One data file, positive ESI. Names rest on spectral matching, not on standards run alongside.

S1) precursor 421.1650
{"peak_list": [[149.0236,3],[177.0184,3],[177.0545,2],[183.0803,5,"C13H11O+"],[211.0755,2],[219.0655,22,"C12H11O4+"],[245.0811,2],[349.1066,5,"C21H17O5+ (loss of C4H8O)"],[361.1061,3],[365.1024,2],[375.1607,5,"C24H23O4+ (loss of CH2O2)"],[385.1435,5,"C25H21O4+ (loss of 2 H2O)"],[403.1544,100,"C25H23O5+ (loss of H2O)"],[404.1579,14],[421.1643,13,"C25H25O6+ precursor"]]}
-> Likely formula C25H24O6 ([M+H]+, ion C25H25O6+). Class: Isoflavonoids. Confidence 0.94. It comes off at 12.8 min.

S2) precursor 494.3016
{"peak_list": [[69.0704,4],[113.0346,2],[128.0580,36],[200.1065,7,"C13H14NO+"],[212.1071,5,"C14H14NO+"],[214.1229,5,"C14H16NO+"],[226.1229,36,"C15H16NO+"],[227.1268,4],[268.1696,7,"C18H22NO+"],[269.1769,5],[280.1704,2],[281.1776,3],[282.1849,100,"C19H24NO+"],[283.1881,12],[294.1851,6,"C20H24NO+"],[334.2525,13,"C24H32N+ (loss of C5H8N2O4)"],[335.2548,2],[339.1578,16],[340.1646,8,"C19H22N3O3+ (loss of C10H18O)"],[350.2482,6,"C24H32NO+ (loss of C5H8N2O3)"],[352.1660,6,"C20H22N3O3+ (loss of C9H18O)"],[363.2085,3],[408.2281,18,"C24H30N3O3+ (loss of C5H10O)"],[409.2342,7]]}
-> Likely formula C29H39N3O4 ([M+H]+, ion C29H40N3O4+). Confidence 0.95. It comes off at 12.9 min.
Chance of each structure for C29H39N3O4 [M+H]+: C=CC(C)(C)C(=O)Nc1c(CC=C(C)C)cc(CC=C(C)C)cc1C(=O)CC1NC(=O)C(C)NC1=O (0.16) | none of these (0.84)

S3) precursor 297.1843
{"peak_list": [[69.0702,15],[91.0542,68,"C7H7+ benzyl/tropylium"],[92.0575,2],[105.0699,7,"C8H9+ (loss of C12H16O2)"],[137.0598,5,"C8H9O2+ (loss of C12H16)"],[163.0756,2,"C10H11O2+ (loss of C10H14)"],[181.1012,14,"C14H13+ (loss of C6H12O2)"],[209.0963,4,"C15H13O+ (loss of C5H12O)"],[229.1224,2,"C15H17O2+ (loss of C5H8)"],[241.1224,100,"C16H17O2+ (loss of C4H8)"],[242.1258,10],[297.1844,26,"C20H25O2+ precursor"]]}
-> Putatively 3-methoxy-5-(2-phenylethyl)-2-prenylphenol (C20H24O2, [M+H]+): COc1cc(CCc2ccccc2)cc(O)c1CC=C(C)C Regioisomers cannot be ruled out by MS2. It comes off at 13.3 min.

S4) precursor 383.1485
{"peak_list": [[109.0284,2],[119.0494,2],[137.0598,6,"C8H9O2+"],[151.0755,32,"C9H11O2+"],[177.0183,20,"C9H5O4+"],[195.0289,100,"C9H7O5+ (loss of C13H16O)"],[196.0324,4],[203.0339,4],[233.0809,57,"C13H13O4+ (loss of C9H10O2)"],[234.0844,3],[251.0913,27,"C13H15O5+ (loss of C9H8O)"],[309.0753,5,"C18H13O5+ (loss of C4H10O)"],[314.0777,3],[327.0861,46,"C18H15O6+ (loss of C4H8)"],[328.0895,4],[353.1385,4,"C21H21O5+ (loss of CH2O)"],[383.1491,17,"C22H23O6+ precursor"]]}
-> Best ion formula, uncertain: C22H23O6+. Confidence 0.88. It comes off at 13.2 min.

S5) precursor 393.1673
{"peak_list": [[86.0966,4],[149.0239,5,"C8H5O3+"],[150.0268,2],[199.0365,11,"C10H8NaO3+ (loss of C12H18O2)"],[229.0863,7,"C14H13O3+ (loss of C8H13NaO2)"],[333.1461,100,"C20H22NaO3+ (loss of C2H4O2)"],[334.1490,14]]}
-> Likely formula C22H26O5 ([M+Na]+, ion C22H26NaO5+). Confidence 0.95. It comes off at 12.9 min.
Chance of each structure for C22H26O5 [M+Na]+: CC(=O)OC(CC=C(C)C)C(C)=CCOc1cc(=O)oc2cccc(C)c12 (0.06) | CC(=O)OCC(=CCOc1cc(=O)oc2cccc(C)c12)CCC=C(C)C (0.04) | none of these (0.90)

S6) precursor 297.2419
{"peak_list": [[55.0548,4,"C4H7+"],[57.0703,10,"C4H9+"],[67.0546,13,"C5H7+"],[69.0701,9,"C5H9+"],[71.0860,6,"C5H11+"],[81.0701,25,"C6H9+"],[83.0856,8,"C6H11+"],[93.0699,6,"C7H9+"],[95.0856,23,"C7H11+"],[97.1012,12,"C7H13+"],[107.0854,7,"C8H11+ (loss of C10H22O3)"],[109.1012,13,"C8H13+ (loss of C10H20O3)"],[113.9635,6],[121.1012,6,"C9H13+ (loss of C9H20O3)"],[123.1171,6,"C9H15+ (loss of C9H18O3)"],[125.0963,11,"C8H13O+ (loss of C10H20O2)"],[127.9795,9],[135.1169,10,"C10H15+ (loss of C8H18O3)"],[145.9898,7],[169.1590,16,"C11H21O+ (loss of C7H12O2)"],[183.1381,100,"C11H19O2+ (loss of C7H14O)"],[189.1119,4],[235.1338,5],[251.2371,14,"C17H31O+ (loss of CH2O2)"],[252.2355,5],[258.0835,36],[261.2219,5,"C18H29O+ (loss of 2 H2O)"],[279.2314,18,"C18H31O2+ (loss of H2O)"]]}
-> Composition C18H33O3+; not identified further. Confidence 1.00. It comes off at 13.1 min.

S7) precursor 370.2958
{"peak_list": [[57.0704,22,"C4H9+"],[71.0859,45,"C5H11+"],[85.1013,29,"C6H13+"],[89.0597,40],[93.0700,12,"C7H9+"],[95.0855,3],[121.0648,81,"C8H9O+"],[122.0688,2],[133.0861,20],[139.0755,8,"C8H11O2+"],[147.0808,5,"C10H11O+"],[165.0546,10,"C9H9O3+"],[165.0912,63,"C10H13O2+"],[183.1022,2],[209.1183,4],[227.1280,100,"C12H19O4+ (loss of C9H21N)"],[228.1311,5],[325.2170,2]]}
-> Likely formula C21H36O4 ([M+NH4]+, ion C21H40NO4+). Confidence 0.96. It comes off at 13.2 min.
Chance of each structure for C21H36O4 [M+NH4]+: CCCCCCC(C)(C)c1ccc(OCCOCCOCCO)cc1 (0.29) | none of these (0.71)

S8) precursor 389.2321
{"peak_list": [[136.0520,8],[151.0755,100,"C9H11O2+"],[152.0788,5],[154.0625,2],[165.0910,5,"C10H13O2+"],[166.0626,6],[167.0701,2],[179.1069,2],[181.0860,34,"C10H13O3+"],[182.0907,2],[220.1460,7],[221.1538,21,"C14H21O2+ (loss of C9H12O3)"],[251.1641,17,"C15H23O3+ (loss of C8H10O2)"],[333.1125,2],[389.2329,6,"C23H33O5+ precursor"]]}
-> Composition C23H33O5+; not identified further. Confidence 0.99. It comes off at 12.9 min.

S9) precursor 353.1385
{"peak_list": [[107.0492,6,"C7H7O+"],[121.0649,22,"C8H9O+"],[177.0182,17,"C9H5O4+ (loss of C12H16O)"],[195.0289,100,"C9H7O5+ (loss of C12H14)"],[196.0322,5],[203.0335,3],[233.0810,44,"C13H13O4+ (loss of C8H8O)"],[234.0838,3],[251.0914,20,"C13H15O5+ (loss of C8H6)"],[297.0752,56,"C17H13O5+ (loss of C4H8)"],[298.0782,6],[353.1382,17,"C21H21O5+ precursor"]]}
-> Composition C21H21O5+; not identified further. Confidence 0.99. It comes off at 13.0 min.

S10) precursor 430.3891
{"peak_list": [[57.0704,3],[71.0858,3],[311.2940,100,"C20H39O2+ (loss of C5H13NO2)"],[312.2973,14],[430.3896,26,"C25H52NO4+ precursor"]]}
-> Composition C25H52NO4+; not identified further. Confidence 0.93. It comes off at 13.0 min.
Chance of each structure for C25H52NO4 [M]+: bis(2-hydroxyethyl)-methyl-(2-octadecanoyloxyethyl)azanium, CCCCCCCCCCCCCCCCCC(=O)OCC[N+](C)(CCO)CCO (0.36) | none of these (0.64)

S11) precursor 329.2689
{"peak_list": [[55.0547,14,"C4H7+"],[57.0704,6,"C4H9+"],[67.0546,50,"C5H7+"],[69.0702,22,"C5H9+"],[71.0495,3],[71.0859,2],[79.0545,8,"C6H7+"],[81.0701,90,"C6H9+"],[82.0733,3],[83.0857,20,"C6H11+"],[93.0699,13,"C7H9+"],[95.0856,100,"C7H11+"],[96.0889,3],[97.0648,2],[97.1012,15,"C7H13+"],[103.0390,2],[107.0855,11,"C8H11+"],[109.1012,39,"C8H13+"],[111.1168,4,"C8H15+"],[121.1012,25,"C9H13+"],[123.1168,13,"C9H15+"],[135.1169,18,"C10H15+ (loss of C9H22O4)"],[137.1326,7,"C10H17+ (loss of C9H20O4)"],[149.1327,7,"C11H17+ (loss of C8H20O4)"],[151.1482,3],[163.1485,2],[233.2265,5,"C17H29+ (loss of C2H8O4)"],[251.2370,4,"C17H31O+ (loss of C2H6O3)"]]}
-> Likely formula C19H36O4 ([M+H]+, ion C19H37O4+). Confidence 0.83. It comes off at 13.2 min.

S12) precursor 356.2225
{"peak_list": [[69.0701,2],[70.0654,8,"C4H8N+"],[72.0811,54,"C4H10N+"],[84.0809,27,"C5H10N+"],[90.9764,15],[95.0852,3,"C7H11+"],[98.0602,28,"C5H8NO+"],[109.1014,2],[131.0491,8,"C9H7O+"],[135.0441,77,"C8H7O2+"],[135.1167,3],[151.0751,2],[161.0597,8,"C10H9O2+ (loss of C12H21NO)"],[165.0552,3,"C9H9O3+ (loss of C13H21N)"],[175.0759,2],[189.0907,3],[192.1019,7,"C11H14NO2+ (loss of C11H16O)"],[201.0548,3],[220.9352,7],[229.0860,9,"C14H13O3+ (loss of C8H17N)"],[230.0897,3],[267.1021,13],[286.0835,6],[287.0883,3],[287.1631,3],[339.1597,3],[339.1978,3],[356.2224,100,"C22H30NO3+ precursor"]]}
-> Composition C22H30NO3+; not identified further. Class: Benzodioxoles. Confidence 1.00. It comes off at 13.3 min.

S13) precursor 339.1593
{"peak_list": [[91.0542,3],[121.0285,4,"C7H5O2+"],[179.0340,53,"C9H7O4+ (loss of C12H16)"],[180.0366,2],[197.0445,49],[198.0475,3],[219.0647,6,"C12H11O4+ (loss of C9H12)"],[235.0971,3],[267.1017,15,"C17H15O3+ (loss of C4H8O)"],[271.0591,5],[283.0962,100,"C17H15O4+ (loss of C4H8)"],[284.0998,10],[321.1478,5,"C21H21O3+ (loss of H2O)"],[339.1594,19,"C21H23O4+ precursor"]]}
-> Composition C21H23O4+; not identified further. Confidence 0.99. It comes off at 13.3 min.

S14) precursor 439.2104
{"peak_list": [[57.0703,5,"C4H9+"],[61.0110,15],[69.0702,1,"C5H9+"],[71.0858,5,"C5H11+"],[81.0700,1,"C6H9+"],[85.1013,6,"C6H13+"],[89.0599,10],[95.0850,1,"C7H11+"],[133.0859,6],[137.0596,2,"C8H9O2+"],[151.0755,13,"C9H11O2+"],[177.0178,6,"C9H5O4+"],[195.0292,26,"C9H7O5+"],[196.0326,2],[203.0341,1,"C11H7O4+"],[233.0812,23,"C13H13O4+"],[234.0853,2],[239.1483,1,"C10H23O6+"],[251.0905,8,"C13H15O5+ (loss of C13H16O)"],[309.0740,2,"C18H13O5+ (loss of C8H18O)"],[325.1078,2,"C19H17O5+ (loss of C7H14O)"],[327.0867,21,"C18H15O6+ (loss of C8H16)"],[328.0902,1],[383.1490,14,"C22H23O6+ (loss of C4H8)"],[384.1539,2],[393.1668,2],[431.1856,1],[439.2094,100,"C26H31O6+ precursor"]]}
-> Likely formula C26H30O6 ([M+H]+, ion C26H31O6+). Class: Flavonoids. Confidence 0.89. It comes off at 13.2 min.
Chance of each structure for C26H30O6 [M+H]+: COc1ccc(C2CC(=O)c3c(O)c(CC=C(C)C)c(O)c(CC=C(C)C)c3O2)cc1O (in silico) (0.17) | COc1cc(C2CC(=O)c3c(O)c(CC=C(C)C)c(O)c(CC=C(C)C)c3O2)ccc1O (0.04) | none of these (0.79)

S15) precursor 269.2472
{"peak_list": [[55.0547,29,"C4H7+"],[57.0704,31,"C4H9+"],[67.0546,60,"C5H7+"],[69.0702,44,"C5H9+"],[71.0495,12,"C4H7O+ (loss of C13H26O)"],[71.0859,27,"C5H11+ (loss of C12H22O2)"],[79.0545,34,"C6H7+ (loss of C11H26O2)"],[81.0701,91,"C6H9+ (loss of C11H24O2)"],[83.0856,41,"C6H11+ (loss of C11H22O2)"],[85.1013,10,"C6H13+ (loss of C11H20O2)"],[87.0442,62,"C4H7O2+ (loss of C13H26)"],[93.0700,48,"C7H9+ (loss of C10H24O2)"],[95.0856,99,"C7H11+ (loss of C10H22O2)"],[97.0649,13,"C6H9O+ (loss of C11H24O)"],[97.1014,26,"C7H13+ (loss of C10H20O2)"],[101.0600,23,"C5H9O2+ (loss of C12H24)"],[107.0856,38,"C8H11+ (loss of C9H22O2)"],[109.1012,49,"C8H13+ (loss of C9H20O2)"],[111.1167,14,"C8H15+ (loss of C9H18O2)"],[121.1012,100,"C9H13+ (loss of C8H20O2)"],[123.1166,18,"C9H15+ (loss of C8H18O2)"],[135.1169,65,"C10H15+ (loss of C7H18O2)"],[137.1327,13,"C10H17+ (loss of C7H16O2)"],[149.1327,26],[151.1486,11,"C11H19+ (loss of C6H14O2)"],[233.2266,26,"C17H29+ (loss of 2 H2O)"],[251.2371,14,"C17H31O+ (loss of H2O)"],[269.2477,55,"C17H33O2+ precursor"]]}
-> Composition C17H33O2+; not identified further. Confidence 1.00. It comes off at 13.2 min.

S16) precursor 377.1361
{"peak_list": [[69.0701,2],[81.0702,3],[86.0965,3],[112.0758,6],[149.0575,26,"C7H10NaO2+"],[151.0755,30,"C9H11O2+"],[152.0786,3],[171.0204,9],[221.1540,12],[222.1571,3],[251.0679,100,"C14H12NaO3+ (loss of C7H10O2)"],[252.0713,10],[336.1829,2],[354.1979,2],[377.1357,49,"C21H22NaO5+ precursor"]]}
-> Likely formula C21H22O5 ([M+Na]+, ion C21H22NaO5+). Confidence 0.92. It comes off at 13.0 min.

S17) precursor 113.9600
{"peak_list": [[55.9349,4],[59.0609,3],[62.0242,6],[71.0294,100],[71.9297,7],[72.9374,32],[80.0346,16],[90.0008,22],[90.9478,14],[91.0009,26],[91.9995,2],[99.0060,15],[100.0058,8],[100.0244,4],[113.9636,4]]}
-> No confident match or formula. It comes off at 12.8 min.

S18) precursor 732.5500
{"peak_list": [[57.0704,25,"C4H9+"],[71.0859,20,"C5H11+"],[73.0652,7,"C4H9O+"],[85.1014,20,"C6H13+"],[87.0441,11,"C4H7O2+"],[89.0598,100,"C4H9O2+"],[97.1014,3],[117.0912,12,"C6H13O2+"],[131.0698,2],[133.0859,43,"C6H13O3+"],[177.1126,9,"C8H17O4+"],[196.9511,2]]}
-> Likely formula C36H74O13 ([M+NH4]+, ion C36H78NO13+). Confidence 0.91. It comes off at 13.2 min.
Chance of each structure for C36H74O13 [M+NH4]+: CCCCCCCCCCCCOCCOCCOCCOCCOCCOCCOCCOCCOCCOCCOCCOCCO (0.46) | none of these (0.54)

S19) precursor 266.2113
{"peak_list": [[57.0704,4,"C4H9+"],[81.0701,1,"C6H9+ (loss of C10H19NO2)"],[87.0443,1],[91.0543,8,"C7H7+ (loss of C9H21NO2)"],[92.0574,1],[93.0699,1,"C7H9+ (loss of C9H19NO2)"],[95.0856,1],[105.0700,3,"C8H9+ (loss of C8H19NO2)"],[109.0284,6,"C6H5O2+ (loss of C10H23N)"],[109.1012,1],[117.0700,9,"C9H9+ (loss of C7H19NO2)"],[118.0735,1],[119.0856,2,"C9H11+ (loss of C7H17NO2)"],[123.0438,2,"C7H7O2+ (loss of C9H21N)"],[143.0855,2,"C11H11+ (loss of C5H17NO2)"],[147.1169,2,"C11H15+ (loss of C5H13NO2)"],[161.0967,1],[167.1432,3,"C11H19O+ (loss of C5H9NO)"],[192.9116,2],[193.1224,28,"C12H17O2+ (loss of C4H11N)"],[194.1262,2],[199.0157,14],[202.8960,2],[210.1491,26,"C12H20NO2+ (loss of C4H8)"],[211.1521,1],[220.9063,7],[238.9171,1],[266.2114,100,"C16H28NO2+ precursor"]]}
-> Likely formula C16H27NO2 ([M+H]+, ion C16H28NO2+). Confidence 0.92. It comes off at 12.9 min.

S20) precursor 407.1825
{"peak_list": [[57.0704,11,"C4H9+"],[69.0704,7,"C5H9+"],[85.0651,2],[89.0600,9],[133.0864,7],[135.0808,7,"C9H11O+"],[189.0189,4],[189.0542,3],[217.1557,2],[227.0708,13,"C14H11O3+ (loss of C11H16O2)"],[231.0652,100,"C13H11O4+ (loss of C12H16O)"],[232.0696,3],[239.1489,2],[245.0807,17,"C14H13O4+ (loss of C11H14O)"],[246.0843,4],[249.0759,40,"C13H13O5+ (loss of C12H14)"],[257.0807,6,"C15H13O4+ (loss of C10H14O)"],[283.0597,6,"C16H11O5+ (loss of C9H16)"],[287.1284,11,"C17H19O4+ (loss of C8H8O)"],[295.0608,10,"C17H11O5+ (loss of C8H16)"],[329.1395,10,"C19H21O5+ (loss of C6H6)"],[339.1252,3],[351.1231,96,"C21H19O5+ (loss of C4H8)"],[352.1278,3],[375.1928,11],[407.1839,40,"C25H27O5+ precursor"]]}
-> Composition C25H27O5+; not identified further. Confidence 1.00. It comes off at 13.2 min.

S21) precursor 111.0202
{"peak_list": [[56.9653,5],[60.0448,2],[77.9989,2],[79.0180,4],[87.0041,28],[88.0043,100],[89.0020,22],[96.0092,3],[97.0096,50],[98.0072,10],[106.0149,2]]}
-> Unknown. It comes off at 13.1 min.

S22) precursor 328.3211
{"peak_list": [[55.0548,2],[57.0704,17,"C4H9+"],[67.0546,7,"C5H7+"],[69.0703,5,"C5H9+"],[81.0700,11,"C6H9+"],[83.0492,5,"C5H7O+"],[83.0857,2],[95.0856,14,"C7H11+"],[97.1012,2],[109.1012,7,"C8H13+"],[121.1012,5,"C9H13+"],[175.0396,5],[227.0707,22],[245.0808,21],[258.0652,2],[282.3152,100,"C19H40N+ (loss of CH2O2)"],[283.3187,9],[310.3093,14,"C20H40NO+ (loss of H2O)"],[328.3218,7,"C20H42NO2+ precursor"]]}
-> Likely formula C20H41NO2 ([M+H]+, ion C20H42NO2+). Confidence 0.93. It comes off at 13.3 min.
Chance of each structure for C20H41NO2 [M+H]+: 2-aminoicosanoic acid, CCCCCCCCCCCCCCCCCCC(N)C(=O)O (0.20) | none of these (0.80)

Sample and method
Mass spectrometer: Q-Exactive plus
Preparation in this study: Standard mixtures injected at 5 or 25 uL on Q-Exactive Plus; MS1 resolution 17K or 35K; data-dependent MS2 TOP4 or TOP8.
Dose: concentration level 1
Material: NIH standard mixture
Run type: standard
Method: MS1 resolution 17K, TOP8
Project: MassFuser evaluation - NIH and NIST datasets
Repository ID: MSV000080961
